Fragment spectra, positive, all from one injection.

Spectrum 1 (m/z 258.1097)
[86.096,5] "C5H12N+"
[104.107,100] "C5H14NO+"
[125.000,8] "C2H6O4P+"
[140.068,53]
[141.072,4]
[184.073,8] "C5H15NO4P+ (loss of C3H6O2)"
[258.109,25] "C8H21NO6P+ precursor"
ID: Composition C8H21NO6P+; not identified further. Class: Glycerophospholipids. Estimated probability 1.00. RT = 0.3 min

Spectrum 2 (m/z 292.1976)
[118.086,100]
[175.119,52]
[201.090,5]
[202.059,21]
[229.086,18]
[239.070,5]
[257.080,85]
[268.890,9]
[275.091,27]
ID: Not annotated. RT = 0.3 min

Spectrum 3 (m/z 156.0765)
[67.054,6] "C5H7+ (loss of CH3N3O2)"
[95.049,7]
[95.060,6] "C5H7N2+ (loss of CH3NO2)"
[97.065,6]
[110.071,100] "C5H8N3+ (loss of CH2O2)"
[115.086,6]
[127.072,18]
[128.107,10]
[139.073,9]
[156.076,26] "C6H10N3O2+ precursor"
ID: Ion C6H10N3O2+, likely [M+H]+ of C6H9N3O2; structure open. Estimated probability 0.99. RT = 0.3 min.
Ranked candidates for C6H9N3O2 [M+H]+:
histidine, NC(Cc1c[nH]cn1)C(=O)O: 0.48
something else: 0.52

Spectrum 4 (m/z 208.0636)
[56.050,6] "C3H6N+"
[74.024,5] "C2H4NO2+"
[98.060,28] "C5H8NO+"
[135.044,5]
[144.065,100] "C6H10NO3+ (loss of CH4OS)"
[149.059,6]
[166.053,10] "C5H12NO3S+ (loss of C2H2O)"
[167.070,7]
ID: Ion C7H14NO4S+, likely [M+H]+ of C7H13NO4S; structure open. Class: Carboxylic acids and derivatives. Estimated probability 0.98. RT = 0.3 min.
Ranked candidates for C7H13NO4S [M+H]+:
N-Acetylmethionine sulfoxide, CC(=O)NC(CCS(C)=O)C(=O)O: 0.46
something else: 0.54

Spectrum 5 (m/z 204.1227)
[60.081,18] "C3H10N+"
[85.028,100] "C4H5O2+"
[86.096,100] "C5H12N+"
[87.099,10]
[126.055,10] "C6H8NO2+ (loss of C3H10O2)"
[127.039,10] "C6H7O3+ (loss of C3H11NO)"
[138.055,28] "C7H8NO2+ (loss of C2H10O2)"
[144.065,9] "C6H10NO3+ (loss of C3H8O)"
[145.049,19] "C6H9O4+ (loss of C3H9N)"
[204.122,62] "C9H18NO4+ precursor"
ID: Level 4: C9H18NO4+. RT = 0.4 min

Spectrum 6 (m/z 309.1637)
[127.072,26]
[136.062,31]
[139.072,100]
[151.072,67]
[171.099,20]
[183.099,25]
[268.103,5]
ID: No annotation. RT = 0.4 min

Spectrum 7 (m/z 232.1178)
[86.096,57]
[95.049,100] "C6H7O+"
[119.049,9] "C8H7O+"
[123.044,45] "C7H7O2+"
[133.065,13] "C9H9O+ (loss of CH9NO4)"
[137.060,9] "C8H9O2+ (loss of C2H9NO3)"
[141.054,22] "C7H9O3+ (loss of C3H9NO2)"
[151.073,19]
[179.070,12] "C10H11O3+ (loss of 2 H2O + NH3)"
[197.080,12] "C10H13O4+ (loss of H2O + NH3)"
ID: Composition C10H18NO5+; not identified further. Estimated probability 0.98. RT = 0.4 min

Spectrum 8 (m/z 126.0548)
[55.054,5] "C4H7+ (loss of C2HNO2)"
[71.049,5] "C4H7O+ (loss of C2HNO)"
[81.033,14] "C5H5O+ (loss of CH3NO)"
[81.070,7]
[84.960,10]
[85.051,5]
[98.060,9] "C5H8NO+ (loss of CO)"
[99.044,23] "C5H7O2+ (loss of HCN)"
[109.028,8] "C6H5O2+ (loss of NH3)"
[126.055,100] "C6H8NO2+ precursor"
ID: Composition C6H8NO2+; not identified further. Estimated probability 0.97. RT = 0.4 min

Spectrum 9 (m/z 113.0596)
[67.054,25] "C5H7+ (loss of CH2O2)"
[69.033,42] "C4H5O+ (loss of C2H4O)"
[70.029,16]
[71.049,22] "C4H7O+ (loss of C2H2O)"
[72.937,12]
[85.065,9] "C5H9O+ (loss of CO)"
[95.049,21] "C6H7O+ (loss of H2O)"
[96.008,9]
[96.081,9]
[113.059,100] "C6H9O2+ precursor"
ID: Composition C6H9O2+; not identified further. Estimated probability 1.00. RT = 0.4 min.
Ranked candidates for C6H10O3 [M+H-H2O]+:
(Hydroxyethyl)methacrylate, C=C(C)C(=O)OCCO: 0.14
something else: 0.86

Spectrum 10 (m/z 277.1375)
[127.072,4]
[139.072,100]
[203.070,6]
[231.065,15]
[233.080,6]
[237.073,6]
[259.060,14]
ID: No annotation. RT = 0.4 min

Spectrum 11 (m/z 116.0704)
[56.050,49] "C3H6N+ (loss of C2H4O2)"
[57.034,13] "C3H5O+ (loss of C2H5NO)"
[57.070,25] "C4H9+ (loss of CHNO2)"
[70.065,21] "C4H8N+ (loss of CH2O2)"
[71.049,29] "C4H7O+ (loss of CH3NO)"
[81.070,9]
[84.044,100] "C4H6NO+ (loss of CH4O)"
[98.096,18]
[99.044,16] "C5H7O2+ (loss of NH3)"
[116.070,26] "C5H10NO2+ precursor"
ID: Composition C5H10NO2+; not identified further. Estimated probability 1.00. RT = 0.4 min

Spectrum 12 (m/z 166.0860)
[84.959,7]
[120.080,100] "C8H10N+ (loss of CH2O2)"
[121.084,6]
[138.055,4]
[166.086,6] "C9H12NO2+ precursor"
ID: C9H11NO2, seen as [M+H]+. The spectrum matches Phenylalanine, OC(=O)C(N)Cc1ccccc1 (MSI level 2). Class: Organic acids and derivatives / Carboxylic acids and derivatives. RT = 0.4 min

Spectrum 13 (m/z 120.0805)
[65.039,15] "C5H5+ (loss of C3H5N)"
[79.054,2] "C6H7+ (loss of C2H3N)"
[91.054,6] "C7H7+ (loss of CH3N)"
[92.049,12] "C6H6N+ (loss of C2H4)"
[93.033,6]
[93.070,10] "C7H9+ (loss of HCN)"
[95.049,1]
[103.054,17] "C8H7+ (loss of NH3)"
[104.057,1]
[120.081,100] "C8H10N+ precursor"
ID: Composition C8H10N+; not identified further. Possibly formed in the source. Estimated probability 1.00. RT = 0.5 min

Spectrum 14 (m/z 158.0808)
[69.070,20] "C5H9+ (loss of C2H3NO3)"
[70.065,100] "C4H8N+ (loss of C3H4O3)"
[95.085,20]
[97.065,21] "C6H9O+ (loss of CH3NO2)"
[98.060,100] "C5H8NO+ (loss of C2H4O2)"
[112.075,85] "C6H10NO+ (loss of CH2O2)"
[113.071,24]
[116.070,36] "C5H10NO2+ (loss of C2H2O)"
[140.070,92] "C7H10NO2+ (loss of H2O)"
[158.081,38] "C7H12NO3+ precursor"
ID: Ion C7H12NO3+, likely [M+H]+ of C7H11NO3; structure open. Estimated probability 0.75. RT = 0.5 min.
Ranked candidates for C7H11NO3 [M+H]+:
N-acetylproline, CC(=O)N1CCCC1C(=O)O: 0.06
2-acetamidopent-2-enoic acid, CCC=C(NC(C)=O)C(=O)O: 0.04
something else: 0.90

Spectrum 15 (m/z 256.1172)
[57.034,21] "C3H5O+"
[60.045,14] "C2H6NO+"
[95.049,12] "C6H7O+"
[139.072,11]
[150.091,10] "C9H12NO+"
[151.075,22] "C9H11O2+"
[163.036,10]
[178.086,14] "C10H12NO2+ (loss of C2H6O3)"
[215.125,11]
[256.116,100] "C12H18NO5+ precursor"
ID: Composition C12H18NO5+; not identified further. Estimated probability 0.95. RT = 0.5 min

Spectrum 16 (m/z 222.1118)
[58.065,33]
[119.049,36] "C8H7O+"
[120.080,24]
[122.054,19]
[135.044,15] "C8H7O2+ (loss of C4H9NO)"
[149.023,33] "C8H5O3+ (loss of C4H11N)"
[149.059,33] "C9H9O2+ (loss of C3H7NO)"
[178.122,41] "C11H16NO+ (loss of CO2)"
[205.085,31] "C12H13O3+ (loss of NH3)"
[222.112,100] "C12H16NO3+ precursor"
ID: Composition C12H16NO3+; not identified further. Estimated probability 1.00. RT = 0.5 min

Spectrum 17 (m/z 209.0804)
[70.065,5]
[120.081,3]
[121.065,4] "C8H9O+ (loss of C3H4O3)"
[149.023,8] "C8H5O3+ (loss of C3H8O)"
[149.059,21] "C9H9O2+ (loss of C2H4O2)"
[151.039,13] "C8H7O3+ (loss of C3H6O)"
[167.070,27] "C9H11O3+ (loss of C2H2O)"
[181.097,3]
[191.070,6] "C11H11O3+ (loss of H2O)"
[209.080,100] "C11H13O4+ precursor"
ID: Precursor ion composition C11H13O4+; no structure assigned. RT = 0.5 min

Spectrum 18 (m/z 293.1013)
[100.075,15]
[201.090,6] "C13H13O2+ (loss of C2H4O4)"
[213.091,6] "C14H13O2+ (loss of CH4O4)"
[229.086,22] "C14H13O3+ (loss of CH2O2 + H2O)"
[231.101,4] "C14H15O3+ (loss of CH2O3)"
[239.069,6] "C15H11O3+ (loss of 3 H2O)"
[257.080,100] "C15H13O4+ (loss of 2 H2O)"
[258.083,8]
[275.091,32] "C15H15O5+ (loss of H2O)"
[293.102,4] "C15H17O6+ precursor"
ID: C15H16O6, seen as [M+H]+; assigned to Altenuene, COc1cc(O)c2c(c1)C1=CC(O)C(O)CC1(C)OC2=O. Estimated probability 0.91. RT = 0.5 min.
Ranked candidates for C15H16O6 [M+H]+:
Altenuene, COc1cc(O)c2c(c1)C1=CC(O)C(O)CC1(C)OC2=O: 0.91
something else: 0.09

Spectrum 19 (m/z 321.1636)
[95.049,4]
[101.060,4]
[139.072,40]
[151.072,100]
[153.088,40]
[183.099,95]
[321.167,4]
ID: Unassigned. RT = 0.5 min

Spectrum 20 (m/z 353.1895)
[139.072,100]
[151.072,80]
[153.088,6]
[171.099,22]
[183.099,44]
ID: No confident match or formula. RT = 0.5 min

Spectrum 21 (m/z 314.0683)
[118.086,100] "C5H12NO2+"
[134.060,16] "C8H8NO+"
[176.070,16] "C10H10NO2+"
[190.032,19] "C10H8NOS+"
[202.086,20] "C12H12NO2+"
[208.042,23] "C10H10NO2S+"
[236.037,21] "C11H10NO3S+ (loss of C2H6O3)"
[252.032,20] "C11H10NO4S+ (loss of C2H6O2)"
[278.047,72] "C13H12NO4S+ (loss of 2 H2O)"
[314.069,20] "C13H16NO6S+ precursor"
ID: Composition C13H16NO6S+; not identified further. Estimated probability 1.00. RT = 0.5 min

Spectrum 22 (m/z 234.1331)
[74.060,100]
[86.096,18]
[97.065,16] "C6H9O+"
[115.075,31] "C6H11O2+"
[132.102,26]
[181.086,55] "C10H13O3+ (loss of 2 H2O + NH3)"
[187.144,19]
[191.070,16]
[199.096,17] "C10H15O4+ (loss of H2O + NH3)"
[217.086,24]
ID: Composition C10H20NO5+; not identified further. Estimated probability 1.00. RT = 0.6 min

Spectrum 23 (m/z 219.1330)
[60.045,100] "C2H6NO+"
[86.096,49] "C5H12N+"
[90.055,49] "C3H8NO2+"
[119.085,17]
[132.102,86] "C6H14NO2+ (loss of C3H5NO2)"
[173.128,54] "C8H17N2O2+ (loss of CH2O2)"
[174.054,26]
[202.049,21]
[202.107,19] "C9H16NO4+ (loss of NH3)"
[219.134,29] "C9H19N2O4+ precursor"
ID: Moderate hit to Serylleucine, CC(C)CC(NC(=O)C(N)CO)C(=O)O; C9H18N2O4 as [M+H]+. The formula is firmer than the structure. Could also be Ser-Ile (CCC(C)C(NC(=O)C(N)CO)C(=O)O). Belongs to Organic acids and derivatives > Carboxylic acids and derivatives. RT = 0.6 min

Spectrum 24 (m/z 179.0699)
[95.049,16] "C6H7O+ (loss of C4H4O2)"
[105.070,22] "C8H9+ (loss of C2H2O3)"
[107.049,40] "C7H7O+ (loss of C3H4O2)"
[119.049,14]
[133.065,24] "C9H9O+ (loss of CH2O2)"
[135.044,100] "C8H7O2+ (loss of C2H4O)"
[137.023,11]
[137.059,11]
[161.059,46] "C10H9O2+ (loss of H2O)"
[179.070,35] "C10H11O3+ precursor"
ID: Level 3: related to the [M+H-H2O]+ ion of Caffeic acid, O=C(O)C=Cc1ccc(O)c(O)c1, with +CH4 (+16.0313 Da). That gives C10H11O3+. The scaffold is a hypothesis. RT = 0.6 min

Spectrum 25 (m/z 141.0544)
[67.054,9] "C5H7+ (loss of C2H2O3)"
[81.033,46] "C5H5O+ (loss of C2H4O2)"
[95.049,78] "C6H7O+ (loss of CH2O2)"
[95.085,6]
[99.044,5] "C5H7O2+ (loss of C2H2O)"
[113.963,8]
[116.966,5]
[123.044,12] "C7H7O2+ (loss of H2O)"
[131.974,5]
[141.054,100] "C7H9O3+ precursor"
ID: Composition C7H9O3+; not identified further. Estimated probability 0.99. RT = 0.6 min

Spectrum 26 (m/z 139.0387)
[65.039,10] "C5H5+ (loss of C2H2O3)"
[83.049,7] "C5H7O+ (loss of C2O2)"
[93.033,13] "C6H5O+ (loss of CH2O2)"
[93.070,7]
[97.028,13] "C5H5O2+ (loss of C2H2O)"
[116.966,12]
[121.028,100] "C7H5O2+ (loss of H2O)"
[121.076,10]
[122.031,7]
[139.039,14] "C7H7O3+ precursor"
ID: Composition C7H7O3+; not identified further. Estimated probability 1.00. RT = 0.6 min

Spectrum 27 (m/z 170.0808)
[79.054,48] "C6H7+ (loss of C2H5NO3)"
[110.060,57] "C6H8NO+ (loss of C2H4O2)"
[123.044,40] "C7H7O2+ (loss of CH5NO)"
[124.075,56] "C7H10NO+ (loss of CH2O2)"
[128.950,46]
[129.102,48]
[146.961,54]
[151.086,53]
[152.070,70] "C8H10NO2+ (loss of H2O)"
[170.081,100] "C8H12NO3+ precursor"
ID: Composition C8H12NO3+; not identified further. Estimated probability 1.00. RT = 0.7 min.
Ranked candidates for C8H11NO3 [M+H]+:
Norepinephrine, NCC(O)c1ccc(O)c(O)c1: 0.10
1-carbamoylbicyclo[3.1.0]hexane-6-carboxylic acid, NC(=O)C12CCCC1C2C(=O)O: 0.05
6-hydroxydopamine, NCCc1cc(O)c(O)cc1O: 0.04
something else: 0.81

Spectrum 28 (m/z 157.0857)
[79.054,19] "C6H7+ (loss of C2H6O3)"
[83.085,18] "C6H11+ (loss of C2H2O3)"
[93.070,31] "C7H9+ (loss of CH2O2 + H2O)"
[95.049,23] "C6H7O+ (loss of C2H6O2)"
[97.065,34] "C6H9O+ (loss of C2H4O2)"
[101.023,47] "C4H5O3+ (loss of C4H8)"
[111.080,99] "C7H11O+ (loss of CH2O2)"
[112.075,19]
[121.065,17] "C8H9O+ (loss of 2 H2O)"
[139.075,100] "C8H11O2+ (loss of H2O)"
ID: Composition C8H13O3+; not identified further. Estimated probability 1.00. RT = 0.7 min

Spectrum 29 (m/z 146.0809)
[55.054,11] "C4H7+ (loss of C2H5NO3)"
[72.081,74] "C4H10N+ (loss of C2H2O3)"
[91.054,12]
[100.076,100] "C5H10NO+ (loss of CH2O2)"
[100.112,14]
[117.070,9]
[118.065,41]
[122.019,14]
[128.049,19]
[139.072,11]
ID: Ion C6H12NO3+, likely [M+H]+ of C6H11NO3; structure open. Class: Carboxylic acids and derivatives. Estimated probability 0.97. RT = 0.7 min.
Ranked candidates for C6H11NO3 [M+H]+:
2-formamido-3-methylbutanoic acid, CC(C)C(NC=O)C(=O)O: 0.48
something else: 0.52

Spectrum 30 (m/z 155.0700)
[67.054,11] "C5H7+ (loss of C3H4O3)"
[72.937,14]
[81.070,14] "C6H9+ (loss of C2H2O3)"
[95.049,100] "C6H7O+ (loss of C2H4O2)"
[109.065,17] "C7H9O+ (loss of CH2O2)"
[113.963,34]
[131.974,19]
[137.023,10]
[137.059,15] "C8H9O2+ (loss of H2O)"
[155.070,97] "C8H11O3+ precursor"
ID: Composition C8H11O3+; not identified further. Estimated probability 0.99. RT = 0.7 min

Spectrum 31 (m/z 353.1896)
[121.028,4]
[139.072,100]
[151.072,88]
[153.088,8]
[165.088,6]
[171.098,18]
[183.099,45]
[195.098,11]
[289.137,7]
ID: Unassigned. RT = 0.7 min

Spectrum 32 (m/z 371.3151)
[55.055,10] "C4H7+"
[57.070,20] "C4H9+"
[71.085,30] "C5H11+"
[101.060,57] "C5H9O2+"
[111.044,58] "C6H7O2+"
[129.054,80] "C6H9O3+"
[147.065,100] "C6H11O4+"
[220.048,10]
[231.054,11]
[249.065,10]
ID: [M+H]+ of C22H42O4. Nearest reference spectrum Di(2-ethylhexyl) adipate, CCCCC(CC)COC(=O)CCCCC(=O)OCC(CC)CCCC; the fit is partial, so an isomer is as likely. Class: Lipids and lipid-like molecules > Fatty Acyls. RT = 0.7 min

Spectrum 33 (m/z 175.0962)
[87.044,22] "C4H7O2+ (loss of C4H8O2)"
[93.070,10] "C7H9+ (loss of CH6O4)"
[101.023,17] "C4H5O3+ (loss of C4H10O)"
[111.080,81] "C7H11O+ (loss of CH2O2 + H2O)"
[113.059,14] "C6H9O2+ (loss of C2H6O2)"
[115.039,39] "C5H7O3+ (loss of C3H8O)"
[139.075,100] "C8H11O2+ (loss of 2 H2O)"
[156.011,12]
[157.015,10]
[157.086,24] "C8H13O3+ (loss of H2O)"
ID: Ion C8H15O4+, likely [M+H]+ of C8H14O4; structure open. Estimated probability 0.97. RT = 0.7 min

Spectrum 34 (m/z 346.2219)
[86.096,7] "C5H12N+"
[101.023,6] "C4H5O3+"
[102.091,95] "C5H12NO+"
[123.117,18] "C9H15+"
[145.049,8] "C6H9O4+"
[189.075,11] "C8H13O5+"
[206.101,12] "C8H16NO5+"
[220.048,8]
[246.133,54] "C11H20NO5+"
[346.222,100] "C17H32NO6+ precursor"
ID: Ion C17H32NO6+, likely [M+H]+ of C17H31NO6; structure open. Estimated probability 0.97. RT = 0.7 min.
Ranked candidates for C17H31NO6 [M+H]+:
CC1(C)CC(O)CC(C)(C)N1CCOC(=O)CCC(=O)OCCO (in silico): 0.16
COC(=O)CC(OCCN1C(C)(C)CC(O)CC1(C)C)C(=O)OC: 0.03
something else: 0.81

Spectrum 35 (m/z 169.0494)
[79.054,21] "C6H7+ (loss of C2H2O4)"
[81.033,7] "C5H5O+ (loss of C3H4O3)"
[95.049,11] "C6H7O+ (loss of C2H2O3)"
[109.028,19] "C6H5O2+ (loss of C2H4O2)"
[110.060,12]
[123.044,37] "C7H7O2+ (loss of CH2O2)"
[151.039,19] "C8H7O3+ (loss of H2O)"
[151.074,7]
[152.070,10]
[169.049,100] "C8H9O4+ precursor"
ID: Ion C8H9O4+, likely [M+H]+ of C8H8O4; structure open. Estimated probability 0.80. RT = 0.8 min.
Ranked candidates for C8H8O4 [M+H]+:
Norcantharidin, O=C1OC(=O)C2C3CCC(O3)C12: 0.09
5,7,9-trioxatricyclo[6.3.0.02,6]undec-10-en-4-one, O=C1CC2C(O1)OC1OC=CC12: 0.04
something else: 0.87

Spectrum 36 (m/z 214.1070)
[57.070,13] "C4H9+"
[81.033,10] "C5H5O+"
[83.049,7] "C5H7O+"
[86.096,12] "C5H12N+"
[139.039,16] "C7H7O3+ (loss of C3H9NO)"
[151.073,24]
[163.072,10]
[172.096,100] "C8H14NO3+ (loss of C2H2O)"
[179.070,8] "C10H11O3+ (loss of H2O + NH3)"
[214.107,25] "C10H16NO4+ precursor"
ID: Composition C10H16NO4+; not identified further. Estimated probability 0.99. RT = 0.8 min

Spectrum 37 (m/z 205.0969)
[69.033,7]
[85.028,11]
[97.028,6]
[144.081,8] "C10H10N+ (loss of CH3NO2)"
[146.060,51] "C9H8NO+ (loss of C2H5NO)"
[158.081,9]
[159.091,6] "C10H11N2+ (loss of CH2O2)"
[188.035,13]
[188.070,100] "C11H10NO2+ (loss of NH3)"
[189.074,6]
ID: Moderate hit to Tryptophan, NC(Cc1c[nH]c2ccccc12)C(=O)O; C11H12N2O2 as [M+H]+. The formula is firmer than the structure. Alternative with the same formula: O=C(O)CNCc1c[nH]c2ccccc12. Compound class: Indoles and derivatives. RT = 0.8 min

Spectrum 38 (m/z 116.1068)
[56.050,5] "C3H6N+ (loss of C3H8O)"
[57.034,4] "C3H5O+ (loss of C3H9N)"
[57.070,27] "C4H9+ (loss of C2H5NO)"
[69.070,9] "C5H9+ (loss of CH5NO)"
[70.065,25] "C4H8N+ (loss of C2H6O)"
[71.049,4] "C4H7O+ (loss of C2H7N)"
[84.044,5]
[98.060,3]
[98.096,6] "C6H12N+ (loss of H2O)"
[116.107,100] "C6H14NO+ precursor"
ID: Composition C6H14NO+; not identified further. Estimated probability 1.00. RT = 0.8 min

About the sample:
Species: Alternaria
Acquired on: Q Exactive
Study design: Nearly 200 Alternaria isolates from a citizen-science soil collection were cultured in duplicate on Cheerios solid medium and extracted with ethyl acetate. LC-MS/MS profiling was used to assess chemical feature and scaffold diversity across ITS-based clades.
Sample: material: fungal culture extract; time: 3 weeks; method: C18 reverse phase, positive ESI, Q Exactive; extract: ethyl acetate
Dataset: Chemical and Genetic Fungal Diversity
Tags: LCMS, ALTERNARIA
